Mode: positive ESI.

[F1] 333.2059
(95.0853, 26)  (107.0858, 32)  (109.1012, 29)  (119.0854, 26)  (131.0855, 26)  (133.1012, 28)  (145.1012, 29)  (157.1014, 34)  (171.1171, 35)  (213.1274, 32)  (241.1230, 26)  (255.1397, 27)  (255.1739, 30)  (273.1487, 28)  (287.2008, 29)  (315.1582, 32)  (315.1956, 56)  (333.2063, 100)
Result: The ion is C20H29O4+. tR 9.5 min.
Annotated peaks: 95.0853: C7H11+; 107.0858: C8H11+; 109.1012: C8H13+; 119.0854: C9H11+; 131.0855: C10H11+; 133.1012: C10H13+; 145.1012: C11H13+; 157.1014: C12H13+; 171.1171: C13H15+; 213.1274: C15H17O+; 255.1739: C18H23O+ loss of C2H6O3; 273.1487: C17H21O3+ loss of C3H8O; 287.2008: C19H27O2+ loss of CH2O2; 315.1956: C20H27O3+ loss of H2O; 333.2063: C20H29O4+ (precursor)

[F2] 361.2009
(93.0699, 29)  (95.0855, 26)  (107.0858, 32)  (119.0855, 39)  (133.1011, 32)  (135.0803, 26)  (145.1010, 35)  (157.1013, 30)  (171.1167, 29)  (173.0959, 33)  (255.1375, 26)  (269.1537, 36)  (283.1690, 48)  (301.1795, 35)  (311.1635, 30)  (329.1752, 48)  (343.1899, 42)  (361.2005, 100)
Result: The ion is C21H29O5+. tR 9.5 min.
Annotated peaks: 93.0699: C7H9+; 95.0855: C7H11+; 107.0858: C8H11+; 119.0855: C9H11+; 133.1011: C10H13+; 135.0803: C9H11O+; 145.1010: C11H13+; 157.1013: C12H13+; 171.1167: C13H15+; 173.0959: C12H13O+; 255.1375: C17H19O2+; 269.1537: C18H21O2+ loss of C3H8O3; 283.1690: C19H23O2+ loss of C2H6O3; 301.1795: C19H25O3+ loss of C2H4O2; 311.1635: C20H23O3+ loss of CH6O2; 329.1752: C20H25O4+ loss of CH4O; 343.1899: C21H27O4+ loss of H2O; 361.2005: C21H29O5+ (precursor)

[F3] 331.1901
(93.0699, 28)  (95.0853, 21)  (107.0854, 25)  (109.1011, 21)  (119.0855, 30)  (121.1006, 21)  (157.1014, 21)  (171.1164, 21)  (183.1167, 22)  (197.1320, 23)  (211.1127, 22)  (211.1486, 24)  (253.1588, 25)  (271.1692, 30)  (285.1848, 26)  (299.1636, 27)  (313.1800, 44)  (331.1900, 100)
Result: The ion is C20H27O4+. tR 9.5 min.
Annotated peaks: 93.0699: C7H9+; 95.0853: C7H11+; 107.0854: C8H11+; 109.1011: C8H13+; 119.0855: C9H11+; 121.1006: C9H13+; 157.1014: C12H13+; 171.1164: C13H15+; 183.1167: C14H15+; 197.1320: C15H17+; 211.1486: C16H19+; 253.1588: C18H21O+ loss of C2H6O3; 271.1692: C18H23O2+ loss of C2H4O2; 285.1848: C19H25O2+ loss of CH2O2; 299.1636: C19H23O3+ loss of CH4O; 313.1800: C20H25O3+ loss of H2O; 331.1900: C20H27O4+ (precursor)
Candidates for C20H26O4 [M+H]+, with the chance of each: 6% C=C1CC23CC1CCC2C1=CCCC(C)(C(=O)O)C1C3C(=O)OC; 4% C=C1C(=O)C23CCC4C(C(=O)OC)CC(=O)CC4(C)C2CCC1C3; 3% C=CC1=CC2C(=O)OC13C(C(=O)OC)C(C)(C=C)CCC3C2(C)C; 87% something else

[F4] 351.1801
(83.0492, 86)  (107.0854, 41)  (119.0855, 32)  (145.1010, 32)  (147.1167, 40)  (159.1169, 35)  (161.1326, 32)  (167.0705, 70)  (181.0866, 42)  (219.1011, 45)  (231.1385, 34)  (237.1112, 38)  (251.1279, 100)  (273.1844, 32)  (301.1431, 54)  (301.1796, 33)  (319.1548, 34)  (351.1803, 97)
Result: The ion is C19H27O6+. tR 9.6 min.
Annotated peaks: 83.0492: C5H7O+; 107.0854: C8H11+; 119.0855: C9H11+; 145.1010: C11H13+; 147.1167: C11H15+; 159.1169: C12H15+; 161.1326: C12H17+; 167.0705: C9H11O3+; 181.0866: C10H13O3+; 219.1011: C13H15O3+; 231.1385: C15H19O2+; 237.1112: C13H17O4+; 251.1279: C14H19O4+; 273.1844: C18H25O2+ loss of CH2O4; 301.1431: C18H21O4+ loss of CH6O2; 319.1548: C18H23O5+ loss of CH4O; 351.1803: C19H27O6+ (precursor)

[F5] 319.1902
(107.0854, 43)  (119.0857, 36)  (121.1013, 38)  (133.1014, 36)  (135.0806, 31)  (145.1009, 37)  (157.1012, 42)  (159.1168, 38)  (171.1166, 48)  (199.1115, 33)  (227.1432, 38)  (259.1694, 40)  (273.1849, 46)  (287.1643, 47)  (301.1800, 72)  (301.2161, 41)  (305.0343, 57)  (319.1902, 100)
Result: The ion is C19H27O4+. tR 9.6 min.
Annotated peaks: 107.0854: C8H11+; 119.0857: C9H11+; 121.1013: C9H13+; 133.1014: C10H13+; 135.0806: C9H11O+; 145.1009: C11H13+; 157.1012: C12H13+; 159.1168: C12H15+; 171.1166: C13H15+; 199.1115: C14H15O+; 227.1432: C16H19O+ loss of C3H8O3; 259.1694: C17H23O2+ loss of C2H4O2; 273.1849: C18H25O2+ loss of CH2O2; 287.1643: C18H23O3+ loss of CH4O; 301.1800: C19H25O3+ loss of H2O; 319.1902: C19H27O4+ (precursor)

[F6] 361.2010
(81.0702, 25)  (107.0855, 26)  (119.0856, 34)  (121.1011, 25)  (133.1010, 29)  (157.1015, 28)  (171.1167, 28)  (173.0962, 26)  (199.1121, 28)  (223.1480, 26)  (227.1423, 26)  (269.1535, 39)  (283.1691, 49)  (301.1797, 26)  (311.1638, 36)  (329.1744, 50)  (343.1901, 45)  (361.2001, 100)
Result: The ion is C21H29O5+. tR 9.6 min.
Annotated peaks: 81.0702: C6H9+; 107.0855: C8H11+; 119.0856: C9H11+; 121.1011: C9H13+; 133.1010: C10H13+; 157.1015: C12H13+; 171.1167: C13H15+; 173.0962: C12H13O+; 199.1121: C14H15O+; 223.1480: C17H19+; 227.1423: C16H19O+; 269.1535: C18H21O2+ loss of C3H8O3; 283.1691: C19H23O2+ loss of C2H6O3; 301.1797: C19H25O3+ loss of C2H4O2; 311.1638: C20H23O3+ loss of CH6O2; 329.1744: C20H25O4+ loss of CH4O; 343.1901: C21H27O4+ loss of H2O; 361.2001: C21H29O5+ (precursor)

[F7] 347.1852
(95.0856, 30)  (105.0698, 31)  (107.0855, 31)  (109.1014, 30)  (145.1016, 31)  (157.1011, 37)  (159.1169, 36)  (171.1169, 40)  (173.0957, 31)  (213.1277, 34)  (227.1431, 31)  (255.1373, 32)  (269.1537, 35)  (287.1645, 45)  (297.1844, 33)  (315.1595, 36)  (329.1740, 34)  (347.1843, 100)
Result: The ion is C20H27O5+. tR 9.7 min.
Annotated peaks: 95.0856: C7H11+; 105.0698: C8H9+; 107.0855: C8H11+; 109.1014: C8H13+; 145.1016: C11H13+; 157.1011: C12H13+; 159.1169: C12H15+; 171.1169: C13H15+; 173.0957: C12H13O+; 213.1277: C15H17O+; 227.1431: C16H19O+; 255.1373: C17H19O2+ loss of C3H8O3; 269.1537: C18H21O2+ loss of C2H6O3; 287.1645: C18H23O3+ loss of C2H4O2; 315.1595: C19H23O4+ loss of CH4O; 329.1740: C20H25O4+ loss of H2O; 347.1843: C20H27O5+ (precursor)

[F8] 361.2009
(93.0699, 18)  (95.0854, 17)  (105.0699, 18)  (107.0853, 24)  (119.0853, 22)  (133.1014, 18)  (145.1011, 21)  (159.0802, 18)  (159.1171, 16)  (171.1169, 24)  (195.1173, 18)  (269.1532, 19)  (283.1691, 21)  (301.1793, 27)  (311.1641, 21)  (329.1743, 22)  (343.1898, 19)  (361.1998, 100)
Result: The ion is C21H29O5+. tR 9.7 min.
Annotated peaks: 93.0699: C7H9+; 95.0854: C7H11+; 105.0699: C8H9+; 107.0853: C8H11+; 119.0853: C9H11+; 133.1014: C10H13+; 145.1011: C11H13+; 159.0802: C11H11O+; 159.1171: C12H15+; 171.1169: C13H15+; 195.1173: C15H15+; 269.1532: C18H21O2+ loss of C3H8O3; 283.1691: C19H23O2+ loss of C2H6O3; 301.1793: C19H25O3+ loss of C2H4O2; 311.1641: C20H23O3+ loss of CH6O2; 329.1743: C20H25O4+ loss of CH4O; 343.1898: C21H27O4+ loss of H2O; 361.1998: C21H29O5+ (precursor)

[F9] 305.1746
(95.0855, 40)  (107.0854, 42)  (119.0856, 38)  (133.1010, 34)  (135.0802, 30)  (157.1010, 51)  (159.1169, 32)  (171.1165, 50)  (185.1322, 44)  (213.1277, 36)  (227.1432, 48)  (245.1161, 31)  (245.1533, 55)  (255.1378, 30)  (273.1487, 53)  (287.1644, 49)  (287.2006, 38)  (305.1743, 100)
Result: The ion is C18H25O4+. tR 9.8 min.
Annotated peaks: 95.0855: C7H11+; 107.0854: C8H11+; 119.0856: C9H11+; 133.1010: C10H13+; 135.0802: C9H11O+; 157.1010: C12H13+; 159.1169: C12H15+; 171.1165: C13H15+; 185.1322: C14H17+; 213.1277: C15H17O+ loss of C3H8O3; 227.1432: C16H19O+ loss of C2H6O3; 245.1533: C16H21O2+ loss of C2H4O2; 255.1378: C17H19O2+ loss of CH6O2; 273.1487: C17H21O3+ loss of CH4O; 287.1644: C18H23O3+ loss of H2O; 305.1743: C18H25O4+ (precursor)

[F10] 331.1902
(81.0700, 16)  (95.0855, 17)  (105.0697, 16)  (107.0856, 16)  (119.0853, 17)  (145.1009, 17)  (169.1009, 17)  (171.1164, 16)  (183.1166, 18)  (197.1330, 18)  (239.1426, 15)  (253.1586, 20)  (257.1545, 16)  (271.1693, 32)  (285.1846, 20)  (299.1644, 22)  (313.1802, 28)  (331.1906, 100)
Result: The ion is C20H27O4+. tR 9.8 min.
Annotated peaks: 81.0700: C6H9+; 95.0855: C7H11+; 105.0697: C8H9+; 107.0856: C8H11+; 119.0853: C9H11+; 145.1009: C11H13+; 169.1009: C13H13+; 171.1164: C13H15+; 183.1166: C14H15+; 197.1330: C15H17+; 239.1426: C17H19O+ loss of C3H8O3; 253.1586: C18H21O+ loss of C2H6O3; 257.1545: C17H21O2+ loss of C3H6O2; 271.1693: C18H23O2+ loss of C2H4O2; 285.1846: C19H25O2+ loss of CH2O2; 299.1644: C19H23O3+ loss of CH4O; 313.1802: C20H25O3+ loss of H2O; 331.1906: C20H27O4+ (precursor)

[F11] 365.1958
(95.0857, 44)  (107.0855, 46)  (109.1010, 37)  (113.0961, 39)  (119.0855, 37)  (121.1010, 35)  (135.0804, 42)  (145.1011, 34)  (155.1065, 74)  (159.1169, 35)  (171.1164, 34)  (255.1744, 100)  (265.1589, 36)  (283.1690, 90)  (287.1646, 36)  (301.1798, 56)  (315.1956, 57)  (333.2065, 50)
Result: The ion is C20H29O6+. tR 9.8 min.
Annotated peaks: 95.0857: C7H11+; 107.0855: C8H11+; 109.1010: C8H13+; 113.0961: C7H13O+; 119.0855: C9H11+; 121.1010: C9H13+; 135.0804: C9H11O+; 145.1011: C11H13+; 155.1065: C9H15O2+; 159.1169: C12H15+; 171.1164: C13H15+; 255.1744: C18H23O+; 265.1589: C19H21O+; 283.1690: C19H23O2+ loss of CH6O4; 287.1646: C18H23O3+ loss of C2H6O3; 301.1798: C19H25O3+ loss of CH2O2 + H2O

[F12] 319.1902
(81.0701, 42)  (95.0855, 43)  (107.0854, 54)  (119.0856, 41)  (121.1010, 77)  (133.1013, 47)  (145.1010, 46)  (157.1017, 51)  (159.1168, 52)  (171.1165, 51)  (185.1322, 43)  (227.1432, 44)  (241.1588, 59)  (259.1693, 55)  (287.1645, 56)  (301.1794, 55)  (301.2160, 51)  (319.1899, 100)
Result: The ion is C19H27O4+. tR 9.9 min.
Annotated peaks: 81.0701: C6H9+; 95.0855: C7H11+; 107.0854: C8H11+; 119.0856: C9H11+; 121.1010: C9H13+; 133.1013: C10H13+; 145.1010: C11H13+; 157.1017: C12H13+; 159.1168: C12H15+; 171.1165: C13H15+; 185.1322: C14H17+; 227.1432: C16H19O+ loss of C3H8O3; 241.1588: C17H21O+ loss of C2H6O3; 259.1693: C17H23O2+ loss of C2H4O2; 287.1645: C18H23O3+ loss of CH4O; 301.1794: C19H25O3+ loss of H2O; 319.1899: C19H27O4+ (precursor)

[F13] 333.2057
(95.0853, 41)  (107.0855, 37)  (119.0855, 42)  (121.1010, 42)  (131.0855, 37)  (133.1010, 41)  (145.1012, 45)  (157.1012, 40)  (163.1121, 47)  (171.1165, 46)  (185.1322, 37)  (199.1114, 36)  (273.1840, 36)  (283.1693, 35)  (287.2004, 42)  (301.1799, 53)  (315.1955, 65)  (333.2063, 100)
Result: The ion is C20H29O4+. tR 9.9 min.
Annotated peaks: 95.0853: C7H11+; 107.0855: C8H11+; 119.0855: C9H11+; 121.1010: C9H13+; 131.0855: C10H11+; 133.1010: C10H13+; 145.1012: C11H13+; 157.1012: C12H13+; 163.1121: C11H15O+; 171.1165: C13H15+; 185.1322: C14H17+; 199.1114: C14H15O+; 273.1840: C18H25O2+ loss of C2H4O2; 283.1693: C19H23O2+ loss of CH6O2; 287.2004: C19H27O2+ loss of CH2O2; 301.1799: C19H25O3+ loss of CH4O; 315.1955: C20H27O3+ loss of H2O; 333.2063: C20H29O4+ (precursor)

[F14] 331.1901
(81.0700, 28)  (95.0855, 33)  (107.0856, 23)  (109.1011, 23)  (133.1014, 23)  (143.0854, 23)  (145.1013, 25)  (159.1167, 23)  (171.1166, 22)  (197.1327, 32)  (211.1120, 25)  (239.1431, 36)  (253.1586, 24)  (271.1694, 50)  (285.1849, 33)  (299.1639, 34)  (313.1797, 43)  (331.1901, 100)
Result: The ion is C20H27O4+. tR 9.9 min.
Annotated peaks: 81.0700: C6H9+; 95.0855: C7H11+; 107.0856: C8H11+; 109.1011: C8H13+; 133.1014: C10H13+; 143.0854: C11H11+; 145.1013: C11H13+; 159.1167: C12H15+; 171.1166: C13H15+; 197.1327: C15H17+; 211.1120: C15H15O+; 239.1431: C17H19O+ loss of C3H8O3; 253.1586: C18H21O+ loss of C2H6O3; 271.1694: C18H23O2+ loss of C2H4O2; 285.1849: C19H25O2+ loss of CH2O2; 299.1639: C19H23O3+ loss of CH4O; 313.1797: C20H25O3+ loss of H2O; 331.1901: C20H27O4+ (precursor)

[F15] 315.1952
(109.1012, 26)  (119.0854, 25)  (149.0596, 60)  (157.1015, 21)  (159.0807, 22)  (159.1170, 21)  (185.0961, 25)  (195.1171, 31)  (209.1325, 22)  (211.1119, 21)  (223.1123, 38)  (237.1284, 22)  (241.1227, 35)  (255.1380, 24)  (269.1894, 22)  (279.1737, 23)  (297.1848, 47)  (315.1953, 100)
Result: The ion is C20H27O3+. tR 9.9 min.
Annotated peaks: 109.1012: C8H13+; 119.0854: C9H11+; 149.0596: C9H9O2+; 157.1015: C12H13+; 159.0807: C11H11O+; 159.1170: C12H15+; 185.0961: C13H13O+; 195.1171: C15H15+; 209.1325: C16H17+; 211.1119: C15H15O+; 241.1227: C16H17O2+ loss of C4H10O; 255.1380: C17H19O2+ loss of C3H8O; 269.1894: C19H25O+ loss of CH2O2; 279.1737: C20H23O+ loss of 2 H2O; 297.1848: C20H25O2+ loss of H2O; 315.1953: C20H27O3+ (precursor)

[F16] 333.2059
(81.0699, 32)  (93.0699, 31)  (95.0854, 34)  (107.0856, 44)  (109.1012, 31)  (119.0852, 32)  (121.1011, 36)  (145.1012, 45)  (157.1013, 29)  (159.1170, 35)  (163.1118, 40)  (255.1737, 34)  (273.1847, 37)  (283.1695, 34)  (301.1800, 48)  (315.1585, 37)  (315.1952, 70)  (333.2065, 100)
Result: The ion is C20H29O4+. tR 10.0 min.
Annotated peaks: 81.0699: C6H9+; 93.0699: C7H9+; 95.0854: C7H11+; 107.0856: C8H11+; 109.1012: C8H13+; 119.0852: C9H11+; 121.1011: C9H13+; 145.1012: C11H13+; 157.1013: C12H13+; 159.1170: C12H15+; 163.1118: C11H15O+; 255.1737: C18H23O+ loss of C2H6O3; 273.1847: C18H25O2+ loss of C2H4O2; 283.1695: C19H23O2+ loss of CH6O2; 301.1800: C19H25O3+ loss of CH4O; 315.1952: C20H27O3+ loss of H2O; 333.2065: C20H29O4+ (precursor)

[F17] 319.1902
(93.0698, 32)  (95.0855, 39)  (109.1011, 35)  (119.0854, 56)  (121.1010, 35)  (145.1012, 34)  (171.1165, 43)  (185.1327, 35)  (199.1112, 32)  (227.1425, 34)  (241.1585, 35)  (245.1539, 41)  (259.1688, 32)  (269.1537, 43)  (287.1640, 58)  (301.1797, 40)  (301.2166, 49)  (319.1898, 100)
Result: The ion is C19H27O4+. tR 10.0 min.
Annotated peaks: 93.0698: C7H9+; 95.0855: C7H11+; 109.1011: C8H13+; 119.0854: C9H11+; 121.1010: C9H13+; 145.1012: C11H13+; 171.1165: C13H15+; 185.1327: C14H17+; 199.1112: C14H15O+; 227.1425: C16H19O+ loss of C3H8O3; 241.1585: C17H21O+ loss of C2H6O3; 245.1539: C16H21O2+ loss of C3H6O2; 259.1688: C17H23O2+ loss of C2H4O2; 269.1537: C18H21O2+ loss of CH6O2; 287.1640: C18H23O3+ loss of CH4O; 301.1797: C19H25O3+ loss of H2O; 319.1898: C19H27O4+ (precursor)

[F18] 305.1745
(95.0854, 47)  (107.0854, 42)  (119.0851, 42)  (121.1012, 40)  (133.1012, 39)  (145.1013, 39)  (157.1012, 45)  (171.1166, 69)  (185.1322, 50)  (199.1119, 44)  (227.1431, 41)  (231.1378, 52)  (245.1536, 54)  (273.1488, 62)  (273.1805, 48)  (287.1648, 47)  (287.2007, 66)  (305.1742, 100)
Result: The ion is C18H25O4+. tR 10.0 min.
Annotated peaks: 95.0854: C7H11+; 107.0854: C8H11+; 119.0851: C9H11+; 121.1012: C9H13+; 133.1012: C10H13+; 145.1013: C11H13+; 157.1012: C12H13+; 171.1166: C13H15+; 185.1322: C14H17+; 199.1119: C14H15O+; 227.1431: C16H19O+ loss of C2H6O3; 231.1378: C15H19O2+ loss of C3H6O2; 245.1536: C16H21O2+ loss of C2H4O2; 273.1488: C17H21O3+ loss of CH4O; 287.1648: C18H23O3+ loss of H2O; 305.1742: C18H25O4+ (precursor)

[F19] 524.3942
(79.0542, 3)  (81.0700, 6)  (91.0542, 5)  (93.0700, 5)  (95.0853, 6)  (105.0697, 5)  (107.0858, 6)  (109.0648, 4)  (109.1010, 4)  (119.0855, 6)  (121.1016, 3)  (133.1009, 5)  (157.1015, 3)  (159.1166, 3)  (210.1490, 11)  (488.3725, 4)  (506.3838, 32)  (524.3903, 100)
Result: No confident match or formula. tR 10.0 min.

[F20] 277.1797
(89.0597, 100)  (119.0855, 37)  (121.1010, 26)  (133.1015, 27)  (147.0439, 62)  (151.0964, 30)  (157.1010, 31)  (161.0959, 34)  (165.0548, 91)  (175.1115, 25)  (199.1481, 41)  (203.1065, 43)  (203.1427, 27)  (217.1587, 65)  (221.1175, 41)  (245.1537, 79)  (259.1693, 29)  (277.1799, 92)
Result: Ion C17H25O3+, likely [M+H]+ of C17H24O3; structure open. tR 10.1 min.
Annotated peaks: 119.0855: C9H11+; 121.1010: C9H13+; 133.1015: C10H13+; 147.0439: C9H7O2+; 157.1010: C12H13+; 161.0959: C11H13O+; 165.0548: C9H9O3+; 175.1115: C12H15O+; 199.1481: C15H19+ loss of C2H6O3; 203.1065: C13H15O2+ loss of C4H10O; 203.1427: C14H19O+ loss of C3H6O2; 217.1587: C15H21O+ loss of C2H4O2; 221.1175: C13H17O3+ loss of C4H8; 245.1537: C16H21O2+ loss of CH4O; 259.1693: C17H23O2+ loss of H2O; 277.1799: C17H25O3+ (precursor)
Candidates for C17H24O3 [M+H]+, with the chance of each: 16% 3,5-Di-tert-butyl-4-hydroxycinnamic acid, (E)-, CC(C)(C)c1cc(C=CC(=O)O)cc(C(C)(C)C)c1O; 84% something else

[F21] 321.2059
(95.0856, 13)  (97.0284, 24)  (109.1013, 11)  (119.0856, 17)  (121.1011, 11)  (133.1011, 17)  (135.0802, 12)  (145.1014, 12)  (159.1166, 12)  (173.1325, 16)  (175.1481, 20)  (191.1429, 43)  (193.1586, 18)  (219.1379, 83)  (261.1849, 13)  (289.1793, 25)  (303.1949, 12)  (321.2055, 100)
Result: The ion is C19H29O4+. tR 10.1 min.
Annotated peaks: 95.0856: C7H11+; 97.0284: C5H5O2+; 109.1013: C8H13+; 119.0856: C9H11+; 121.1011: C9H13+; 133.1011: C10H13+; 135.0802: C9H11O+; 145.1014: C11H13+; 159.1166: C12H15+; 173.1325: C13H17+; 175.1481: C13H19+; 191.1429: C13H19O+; 193.1586: C13H21O+; 219.1379: C14H19O2+; 261.1849: C17H25O2+ loss of C2H4O2; 289.1793: C18H25O3+ loss of CH4O; 303.1949: C19H27O3+ loss of H2O; 321.2055: C19H29O4+ (precursor)

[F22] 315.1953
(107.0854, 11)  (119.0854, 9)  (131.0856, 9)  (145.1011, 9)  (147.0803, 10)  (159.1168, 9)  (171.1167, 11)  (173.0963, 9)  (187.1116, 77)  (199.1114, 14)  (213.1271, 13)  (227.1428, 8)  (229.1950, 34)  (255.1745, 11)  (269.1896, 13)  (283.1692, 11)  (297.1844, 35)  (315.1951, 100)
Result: The ion is C20H27O3+. tR 10.2 min.
Annotated peaks: 107.0854: C8H11+; 119.0854: C9H11+; 131.0856: C10H11+; 145.1011: C11H13+; 147.0803: C10H11O+; 159.1168: C12H15+; 171.1167: C13H15+; 173.0963: C12H13O+; 187.1116: C13H15O+; 199.1114: C14H15O+; 213.1271: C15H17O+; 227.1428: C16H19O+ loss of C4H8O2; 229.1950: C17H25+ loss of C3H2O3; 255.1745: C18H23O+ loss of C2H4O2; 269.1896: C19H25O+ loss of CH2O2; 283.1692: C19H23O2+ loss of CH4O; 297.1844: C20H25O2+ loss of H2O; 315.1951: C20H27O3+ (precursor)

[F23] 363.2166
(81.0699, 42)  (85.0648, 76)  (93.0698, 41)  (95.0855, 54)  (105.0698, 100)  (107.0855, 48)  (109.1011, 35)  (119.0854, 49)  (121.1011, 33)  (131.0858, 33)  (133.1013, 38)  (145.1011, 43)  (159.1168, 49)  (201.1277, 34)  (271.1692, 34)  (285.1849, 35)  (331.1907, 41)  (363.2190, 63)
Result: Not annotated. tR 10.2 min.

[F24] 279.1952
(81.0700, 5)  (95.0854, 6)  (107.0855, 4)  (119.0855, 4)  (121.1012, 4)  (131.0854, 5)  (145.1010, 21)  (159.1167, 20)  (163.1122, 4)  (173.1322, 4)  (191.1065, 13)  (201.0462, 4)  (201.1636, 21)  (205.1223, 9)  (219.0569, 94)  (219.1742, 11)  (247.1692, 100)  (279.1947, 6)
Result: The ion is C17H27O3+. tR 10.4 min.
Annotated peaks: 81.0700: C6H9+; 95.0854: C7H11+; 107.0855: C8H11+; 119.0855: C9H11+; 121.1012: C9H13+; 131.0854: C10H11+; 145.1010: C11H13+; 159.1167: C12H15+; 173.1322: C13H17+; 191.1065: C12H15O2+ loss of C5H12O; 201.1636: C15H21+ loss of C2H6O3; 205.1223: C13H17O2+ loss of C4H10O; 219.1742: C15H23O+ loss of C2H4O2; 247.1692: C16H23O2+ loss of CH4O; 279.1947: C17H27O3+ (precursor)

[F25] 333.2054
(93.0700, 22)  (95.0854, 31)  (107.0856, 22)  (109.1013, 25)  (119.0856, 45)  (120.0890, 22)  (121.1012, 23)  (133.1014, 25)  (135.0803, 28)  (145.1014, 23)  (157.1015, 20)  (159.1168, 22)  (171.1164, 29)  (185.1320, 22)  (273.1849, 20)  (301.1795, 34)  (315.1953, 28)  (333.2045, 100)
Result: Ion C20H29O4+, likely [M+H]+ of C20H28O4; structure open. tR 10.5 min.
Annotated peaks: 93.0700: C7H9+; 95.0854: C7H11+; 107.0856: C8H11+; 109.1013: C8H13+; 119.0856: C9H11+; 121.1012: C9H13+; 133.1014: C10H13+; 135.0803: C9H11O+; 145.1014: C11H13+; 157.1015: C12H13+; 159.1168: C12H15+; 171.1164: C13H15+; 185.1320: C14H17+; 273.1849: C18H25O2+ loss of C2H4O2; 301.1795: C19H25O3+ loss of CH4O; 315.1953: C20H27O3+ loss of H2O; 333.2045: C20H29O4+ (precursor)
Candidates for C20H28O4 [M+H]+, with the chance of each: 6% COC12CCC3(C)C(CCC4C5(C)CCCC43OC5=O)(C1)C(=O)C2; 6% Gibberellin A12, C=C1CC23CC1CCC2C1(C)CCCC(C)(C(=O)O)C1C3C(=O)O; 88% something else

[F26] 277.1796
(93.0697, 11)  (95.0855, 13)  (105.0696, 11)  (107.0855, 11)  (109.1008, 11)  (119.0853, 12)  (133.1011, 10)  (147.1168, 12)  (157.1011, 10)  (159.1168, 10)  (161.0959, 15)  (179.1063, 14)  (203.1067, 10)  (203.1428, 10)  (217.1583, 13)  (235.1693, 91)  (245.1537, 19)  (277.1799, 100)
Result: The ion is C17H25O3+. tR 10.5 min.
Annotated peaks: 93.0697: C7H9+; 95.0855: C7H11+; 105.0696: C8H9+; 107.0855: C8H11+; 109.1008: C8H13+; 119.0853: C9H11+; 133.1011: C10H13+; 147.1168: C11H15+; 157.1011: C12H13+; 159.1168: C12H15+; 161.0959: C11H13O+; 179.1063: C11H15O2+ loss of C6H10O; 203.1067: C13H15O2+ loss of C4H10O; 203.1428: C14H19O+ loss of C3H6O2; 217.1583: C15H21O+ loss of C2H4O2; 235.1693: C15H23O2+ loss of C2H2O; 245.1537: C16H21O2+ loss of CH4O; 277.1799: C17H25O3+ (precursor)

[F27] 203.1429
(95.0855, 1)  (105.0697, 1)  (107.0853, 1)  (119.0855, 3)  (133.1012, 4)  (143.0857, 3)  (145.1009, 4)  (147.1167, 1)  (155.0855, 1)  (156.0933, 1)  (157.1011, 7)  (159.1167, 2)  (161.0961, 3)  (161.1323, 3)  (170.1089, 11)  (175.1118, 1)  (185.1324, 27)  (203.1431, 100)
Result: The ion is C14H19O+. tR 10.5 min.
Annotated peaks: 105.0697: C8H9+ loss of C6H10O; 119.0855: C9H11+ loss of C5H8O; 133.1012: C10H13+ loss of C4H6O; 143.0857: C11H11+ loss of C3H8O; 145.1009: C11H13+ loss of C3H6O; 147.1167: C11H15+ loss of C3H4O; 157.1011: C12H13+ loss of C2H6O; 159.1167: C12H15+ loss of C2H4O; 161.0961: C11H13O+ loss of C3H6; 161.1323: C12H17+ loss of C2H2O; 170.1089: C13H14+•; 175.1118: C12H15O+ loss of C2H4; 185.1324: C14H17+ loss of H2O; 203.1431: C14H19O+ (precursor)

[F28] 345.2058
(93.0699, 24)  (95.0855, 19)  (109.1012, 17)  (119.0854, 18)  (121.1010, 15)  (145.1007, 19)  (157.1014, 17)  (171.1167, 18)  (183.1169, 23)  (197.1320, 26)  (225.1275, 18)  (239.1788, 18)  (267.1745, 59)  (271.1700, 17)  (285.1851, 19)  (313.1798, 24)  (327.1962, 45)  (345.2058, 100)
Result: The ion is C21H29O4+. tR 10.5 min.
Annotated peaks: 93.0699: C7H9+; 95.0855: C7H11+; 109.1012: C8H13+; 119.0854: C9H11+; 121.1010: C9H13+; 145.1007: C11H13+; 157.1014: C12H13+; 171.1167: C13H15+; 183.1169: C14H15+; 197.1320: C15H17+; 225.1275: C16H17O+; 239.1788: C18H23+; 267.1745: C19H23O+ loss of C2H6O3; 271.1700: C18H23O2+ loss of C3H6O2; 285.1851: C19H25O2+ loss of C2H4O2; 313.1798: C20H25O3+ loss of CH4O; 327.1962: C21H27O3+ loss of H2O; 345.2058: C21H29O4+ (precursor)

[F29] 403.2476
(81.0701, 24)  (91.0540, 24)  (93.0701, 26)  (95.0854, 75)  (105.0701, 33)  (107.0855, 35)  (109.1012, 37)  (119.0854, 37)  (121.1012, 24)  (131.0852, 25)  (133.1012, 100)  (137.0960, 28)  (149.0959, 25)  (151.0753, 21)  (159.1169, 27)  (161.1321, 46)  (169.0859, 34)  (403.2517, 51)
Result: No annotation. tR 10.5 min.

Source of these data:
Source given for the study: environmental samples
Mass spectrometer: Q Exactive
This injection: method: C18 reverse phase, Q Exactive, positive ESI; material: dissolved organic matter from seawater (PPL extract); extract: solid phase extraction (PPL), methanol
Project: Lab ETNP 2017 and 2018
Tags: DOM, marine metabolomes
